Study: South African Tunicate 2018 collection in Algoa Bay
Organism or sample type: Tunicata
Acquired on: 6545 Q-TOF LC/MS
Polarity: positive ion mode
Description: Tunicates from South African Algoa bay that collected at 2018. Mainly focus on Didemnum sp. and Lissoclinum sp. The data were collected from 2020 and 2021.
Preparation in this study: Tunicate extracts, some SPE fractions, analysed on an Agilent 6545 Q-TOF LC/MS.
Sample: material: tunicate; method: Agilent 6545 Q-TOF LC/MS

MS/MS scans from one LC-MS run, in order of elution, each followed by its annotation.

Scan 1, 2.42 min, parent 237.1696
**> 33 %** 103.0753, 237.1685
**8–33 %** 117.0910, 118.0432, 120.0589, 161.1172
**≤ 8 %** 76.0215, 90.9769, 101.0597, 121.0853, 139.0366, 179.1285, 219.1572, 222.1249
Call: Likely formula C11H24O5 ([M+H]+, ion C11H25O5+). Class: Organooxygen compounds.
Peaks:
101.0597 C5H9O2+
103.0753 C5H11O2+
117.0910 C6H13O2+
161.1172 C8H17O3+
237.1685 C11H25O5+ (precursor)
Structure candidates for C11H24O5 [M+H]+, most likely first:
CC(O)COC(C)COC(C)COCCO: 0.29
CC(CO)OCC(C)OCC(C)OCCO (in silico): 0.06
other: 0.65

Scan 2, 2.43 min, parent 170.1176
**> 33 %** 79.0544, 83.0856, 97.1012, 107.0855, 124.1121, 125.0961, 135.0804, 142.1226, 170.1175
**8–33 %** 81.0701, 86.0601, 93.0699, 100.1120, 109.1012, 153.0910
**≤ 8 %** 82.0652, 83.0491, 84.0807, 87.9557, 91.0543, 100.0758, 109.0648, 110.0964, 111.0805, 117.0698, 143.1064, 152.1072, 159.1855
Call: Composition C9H16NO2+; not identified further.
Peaks:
79.0544 C6H7+
81.0701 C6H9+
83.0856 C6H11+
86.0601 C4H8NO+
93.0699 C7H9+
97.1012 C7H13+
100.0758 C5H10NO+
100.1120 C6H14N+
107.0855 C8H11+
109.1012 C8H13+
111.0805 C7H11O+
117.0698 C9H9+
124.1121 C8H14N+
125.0961 C8H13O+
135.0804 C9H11O+
142.1226 C8H16NO+
152.1072 C9H14NO+
153.0910 C9H13O2+
170.1175 C9H16NO2+ (precursor)

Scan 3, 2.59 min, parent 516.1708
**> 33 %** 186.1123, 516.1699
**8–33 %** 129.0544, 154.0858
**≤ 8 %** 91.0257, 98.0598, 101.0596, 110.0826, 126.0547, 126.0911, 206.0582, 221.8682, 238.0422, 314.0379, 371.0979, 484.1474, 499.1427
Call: Formula only (level 4): ion C22H30NO13+; adduct uncertain.
Peaks:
101.0596 C5H9O2+
129.0544 C6H9O3+
154.0858 C8H12NO2+
186.1123 C9H16NO3+
516.1699 C22H30NO13+ (precursor)

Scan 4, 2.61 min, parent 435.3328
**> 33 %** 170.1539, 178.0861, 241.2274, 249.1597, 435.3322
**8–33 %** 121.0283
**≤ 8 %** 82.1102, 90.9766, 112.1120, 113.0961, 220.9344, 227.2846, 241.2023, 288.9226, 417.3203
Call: Likely formula C24H42N4O3 ([M+H]+, ion C24H43N4O3+). Class: Benzene and substituted derivatives.
Peaks:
112.1120 C7H14N+
113.0961 C7H13O+
121.0283 C7H5O2+
170.1539 C10H20NO+
178.0861 C10H12NO2+
241.2274 C14H29N2O+
249.1597 C14H21N2O2+
435.3322 C24H43N4O3+ (precursor)
Structure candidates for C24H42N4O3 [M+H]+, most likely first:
CCCCCCC(=O)NCCCNCCCCNCCCNC(=O)c1ccc(O)cc1 (in silico): 0.21
other: 0.79

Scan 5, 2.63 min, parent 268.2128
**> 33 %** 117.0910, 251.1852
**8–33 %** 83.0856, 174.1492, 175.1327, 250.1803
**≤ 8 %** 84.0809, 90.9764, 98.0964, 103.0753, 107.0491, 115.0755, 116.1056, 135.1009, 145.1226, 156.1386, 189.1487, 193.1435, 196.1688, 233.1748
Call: Likely formula C12H26O5 ([M+NH4]+, ion C12H30NO5+).
Peaks:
83.0856 C6H11+
115.0755 C6H11O2+
117.0910 C6H13O2+
135.1009 C6H15O3+
145.1226 C8H17O2+
156.1386 C9H18NO+
174.1492 C9H20NO2+
175.1327 C9H19O3+
189.1487 C10H21O3+
196.1688 C12H22NO+
251.1852 C12H27O5+
Structure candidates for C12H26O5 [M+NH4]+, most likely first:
3-[3-[3-(3-hydroxypropoxy)propoxy]propoxy]propan-1-ol, OCCCOCCCOCCCOCCCO: 0.22
CC(O)COCC(C)OC(C)COCC(C)O: 0.10
CC(O)COC(C)COCC(C)OCC(C)O: 0.03
other: 0.65

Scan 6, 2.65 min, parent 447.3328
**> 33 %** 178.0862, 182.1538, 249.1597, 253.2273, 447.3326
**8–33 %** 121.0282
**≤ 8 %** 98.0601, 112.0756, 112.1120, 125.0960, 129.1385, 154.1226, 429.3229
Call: Likely formula C25H42N4O3 ([M+H]+, ion C25H43N4O3+).
Peaks:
112.0756 C6H10NO+
112.1120 C7H14N+
121.0282 C7H5O2+
178.0862 C10H12NO2+
182.1538 C11H20NO+
249.1597 C14H21N2O2+
253.2273 C15H29N2O+
447.3326 C25H43N4O3+ (precursor)
Structure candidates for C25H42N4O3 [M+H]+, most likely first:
CCC=CCCCC(=O)NCCCNCCCCNCCCNC(=O)c1ccc(O)cc1 (in silico): 0.12
other: 0.88

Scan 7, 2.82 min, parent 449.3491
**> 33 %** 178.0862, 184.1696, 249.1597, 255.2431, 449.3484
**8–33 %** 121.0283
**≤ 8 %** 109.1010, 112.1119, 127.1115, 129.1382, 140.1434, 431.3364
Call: Likely formula C25H44N4O3 ([M+H]+, ion C25H45N4O3+).
Peaks:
121.0283 C7H5O2+
127.1115 C8H15O+
178.0862 C10H12NO2+
184.1696 C11H22NO+
249.1597 C14H21N2O2+
255.2431 C15H31N2O+
449.3484 C25H45N4O3+ (precursor)
Structure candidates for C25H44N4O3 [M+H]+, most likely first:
CCCCCCCC(=O)NCCCNCCCCNCCCNC(=O)c1ccc(O)cc1 (in silico): 0.23
other: 0.77

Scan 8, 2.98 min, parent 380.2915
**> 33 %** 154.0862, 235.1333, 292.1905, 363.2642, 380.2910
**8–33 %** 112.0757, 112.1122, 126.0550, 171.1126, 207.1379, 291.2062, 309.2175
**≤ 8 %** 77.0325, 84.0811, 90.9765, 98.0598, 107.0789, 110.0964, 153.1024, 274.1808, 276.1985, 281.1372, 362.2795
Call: Likely formula C21H37N3O3 ([M+H]+, ion C21H38N3O3+).
Peaks:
84.0811 C5H10N+
98.0598 C5H8NO+
110.0964 C7H12N+
112.0757 C6H10NO+
112.1122 C7H14N+
126.0550 C6H8NO2+
153.1024 C8H13N2O+
154.0862 C8H12NO2+
171.1126 C8H15N2O2+
207.1379 C13H19O2+
235.1333 C14H19O3+
291.2062 C17H27N2O2+
292.1905 C17H26NO3+
309.2175 C17H29N2O3+
362.2795 C21H36N3O2+
363.2642 C21H35N2O3+
380.2910 C21H38N3O3+ (precursor)
